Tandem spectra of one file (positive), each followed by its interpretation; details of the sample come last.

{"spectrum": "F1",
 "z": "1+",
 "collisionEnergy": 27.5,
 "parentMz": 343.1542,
 "peak_list": [[343.1541,813,"C20H23O5+ (precursor)"],[311.1282,107,"C19H19O4+ (loss of CH4O)"],[283.1335,86,"C18H19O3+ (loss of C2H4O2)"],[279.1019,49,"C18H15O3+ (loss of C2H8O2)"],[251.1067,77,"C17H15O2+ (loss of C3H8O3)"],[219.0808,49],[189.0911,999,"C12H13O2+ (loss of C8H10O3)"],[181.0860,772,"C10H13O3+ (loss of C10H10O2)"],[175.0756,94,"C11H11O2+ (loss of C9H12O3)"],[174.0676,194,"C11H10O2+•"],[167.0704,533,"C9H11O3+ (loss of C11H12O2)"],[166.0624,109,"C9H10O3+•"],[163.0752,45,"C10H11O2+ (loss of C10H12O3)"],[157.0650,266,"C11H9O+ (loss of C9H14O4)"],[149.0601,58,"C9H9O2+ (loss of C11H14O3)"],[137.0599,170,"C8H9O2+"],[131.0857,86,"C10H11+"],[129.0701,261,"C10H9+"],[121.0651,168,"C8H9O+"],[107.0497,228,"C7H7O+"],[93.0704,106,"C7H9+"],[91.0549,59,"C7H7+"]]}
Interpretation: Composition C20H23O5+; not identified further.

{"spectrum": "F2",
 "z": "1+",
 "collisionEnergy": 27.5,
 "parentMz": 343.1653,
 "peak_list": [[343.1653,600,"C19H23N2O4+ (precursor)"],[248.1280,318,"C14H18NO3+ (loss of C5H5NO)"],[177.0546,999,"C10H9O3+ (loss of C9H14N2O)"],[173.1398,44],[163.0387,50,"C9H7O3+ (loss of C10H16N2O)"],[156.1127,25],[145.0284,203,"C9H5O2+ (loss of C10H18N2O2)"],[114.0917,39],[113.1076,21],[72.0815,46,"C4H10N+"]]}
Interpretation: C19H23N2O4+; most likely C19H22N2O4 as [M+H]+. No structure assigned.

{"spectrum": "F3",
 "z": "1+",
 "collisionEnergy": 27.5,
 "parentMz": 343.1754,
 "peak_list": [[343.1754,129,"C17H27O7+ (precursor)"],[181.1223,229,"C11H17O2+ (loss of C6H10O5)"],[163.1118,999,"C11H15O+ (loss of C6H12O6)"],[145.1014,263,"C11H13+ (loss of C6H14O7)"],[145.0491,80,"C6H9O4+ (loss of C11H18O3)"],[135.1171,92,"C10H15+"],[127.0394,81,"C6H7O3+"],[125.0600,139,"C7H9O2+"],[121.1016,138,"C9H13+"],[109.0287,49,"C6H5O2+"],[107.0861,84,"C8H11+"],[105.0704,48,"C8H9+"],[97.0289,116,"C5H5O2+"],[95.0498,163,"C6H7O+"],[93.0705,68,"C7H9+"],[86.0971,77],[85.0291,327,"C4H5O2+"],[83.0499,62,"C5H7O+"],[81.0707,75,"C6H9+"],[72.0816,123],[70.0659,50],[69.0344,108,"C4H5O+"]]}
Interpretation: C17H27O7+; most likely C17H26O7 as [M+H]+. No structure assigned.
Candidates for C17H26O7 [M+H]+, with the chance of each: 0.13 Jasmolone glucoside, CCC=CCC1=C(C)C(OC2OC(CO)C(O)C(O)C2O)CC1=O; 0.87 other

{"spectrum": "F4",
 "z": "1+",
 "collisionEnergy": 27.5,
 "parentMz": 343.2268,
 "peak_list": [[343.2268,999,"C22H31O3+ (precursor)"],[221.1536,120,"C14H21O2+ (loss of C8H10O)"],[165.0913,70,"C10H13O2+ (loss of C12H18O)"],[163.1120,175,"C11H15O+ (loss of C11H16O2)"],[151.0755,199,"C9H11O2+ (loss of C13H20O)"],[147.0802,66,"C10H11O+ (loss of C12H20O2)"],[145.1015,319,"C11H13+ (loss of C11H18O3)"],[135.0809,103,"C9H11O+"],[123.0808,84,"C8H11O+"],[121.1017,66,"C9H13+"],[119.0856,96,"C9H11+"],[117.0703,124,"C9H9+"],[109.0651,58,"C7H9O+"],[107.0861,227,"C8H11+"],[105.0704,214,"C8H9+"],[95.0861,281,"C7H11+"],[95.0498,174,"C6H7O+"],[93.0705,239,"C7H9+"],[91.0547,60,"C7H7+"],[81.0707,89,"C6H9+"],[79.0548,68,"C6H7+"],[71.0497,66,"C4H7O+"]]}
Interpretation: Composition C22H31O3+; not identified further.

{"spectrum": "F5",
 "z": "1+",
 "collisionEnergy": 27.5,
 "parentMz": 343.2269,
 "peak_list": [[343.2268,999,"C22H31O3+ (precursor)"],[325.2158,62,"C22H29O2+ (loss of H2O)"],[221.1530,89],[163.1120,183,"C11H15O+ (loss of C11H16O2)"],[151.0755,172,"C9H11O2+ (loss of C13H20O)"],[145.1014,330,"C11H13+ (loss of C11H18O3)"],[135.1169,68,"C10H15+"],[135.0803,72,"C9H11O+"],[123.0806,86,"C8H11O+"],[121.1015,71,"C9H13+"],[121.0649,74,"C8H9O+"],[119.0856,91,"C9H11+"],[117.0702,85,"C9H9+"],[107.0861,197,"C8H11+"],[105.0703,217,"C8H9+"],[97.0653,61,"C6H9O+"],[95.0861,249,"C7H11+"],[95.0498,202,"C6H7O+"],[93.0705,209,"C7H9+"],[81.0705,76,"C6H9+"],[79.0548,71,"C6H7+"],[71.0500,103,"C4H7O+"]]}
Interpretation: Composition C22H31O3+; not identified further.

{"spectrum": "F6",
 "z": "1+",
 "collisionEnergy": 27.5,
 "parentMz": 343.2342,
 "peak_list": [[343.2341,999,"C16H31N4O4+ (precursor)"],[326.2071,12],[325.2234,371,"C16H29N4O3+ (loss of H2O)"],[308.1971,28,"C16H26N3O3+ (loss of H2O + NH3)"],[307.2125,115,"C16H27N4O2+ (loss of 2 H2O)"],[289.2030,11],[194.1291,20,"C10H16N3O+ (loss of C6H15NO3)"],[176.1180,11],[173.1397,71,"C7H17N4O+ (loss of C9H14O3)"],[163.0387,12],[156.1136,39,"C7H14N3O+ (loss of C9H17NO3)"],[152.1071,69,"C9H14NO+ (loss of C7H17N3O3)"],[143.1180,373,"C7H15N2O+"],[134.0966,23,"C9H12N+"],[114.0918,225,"C6H12NO+"],[113.1074,22,"C6H13N2+"],[109.0652,9],[107.0859,22,"C8H11+"],[93.0702,9],[84.0815,147,"C5H10N+"],[72.0817,41,"C4H10N+"],[72.0451,11]]}
Interpretation: C16H31N4O4+; most likely C16H30N4O4 as [M+H]+. No structure assigned.

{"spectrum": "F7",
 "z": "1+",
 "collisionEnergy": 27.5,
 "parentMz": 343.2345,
 "peak_list": [[343.2341,999,"C16H31N4O4+ (precursor)"],[325.2236,422,"C16H29N4O3+ (loss of H2O)"],[307.2129,549,"C16H27N4O2+ (loss of 2 H2O)"],[289.2025,115,"C16H25N4O+ (loss of 3 H2O)"],[237.1715,24,"C12H21N4O+ (loss of C4H10O3)"],[236.1622,11],[235.1552,134],[197.1398,215,"C9H17N4O+ (loss of C7H14O3)"],[194.1292,103,"C10H16N3O+ (loss of C6H15NO3)"],[176.1181,41,"C10H14N3+ (loss of C6H17NO4)"],[173.1398,45,"C7H17N4O+ (loss of C9H14O3)"],[143.1178,12],[129.0913,12],[122.0713,26,"C6H8N3+"],[114.0918,213,"C6H12NO+"],[111.0806,26,"C7H11O+"],[84.0562,12],[83.0862,27,"C6H11+"],[72.0814,36,"C4H10N+"]]}
Interpretation: C16H31N4O4+; most likely C16H30N4O4 as [M+H]+. No structure assigned.

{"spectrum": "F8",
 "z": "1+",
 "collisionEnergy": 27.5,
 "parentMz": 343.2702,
 "peak_list": [[343.2706,999,"C17H35N4O3+ (precursor)"],[325.2603,19],[307.2495,37,"C17H31N4O+ (loss of 2 H2O)"],[301.2480,53],[283.2381,26,"C16H31N2O2+ (loss of CH4N2O)"],[265.2275,19],[224.2012,14],[194.1653,16],[173.1402,15],[157.0972,14],[143.1181,600,"C7H15N2O+"],[135.1170,16],[131.1188,22],[127.0870,19],[115.0871,15],[114.0918,284,"C6H12NO+"],[107.0861,15],[93.0705,13],[84.0815,269,"C5H10N+"],[72.0816,40,"C4H10N+"],[72.0453,23],[70.0660,27,"C4H8N+"]]}
Interpretation: C17H35N4O3+; most likely C17H34N4O3 as [M+H]+. No structure assigned.

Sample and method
Source given for the study: Selaginella moellendorffii
Acquired on: Q Exactive
Title: Reference metabolome of Selaginella moellendorffii, several tissues, redundant spectra removed
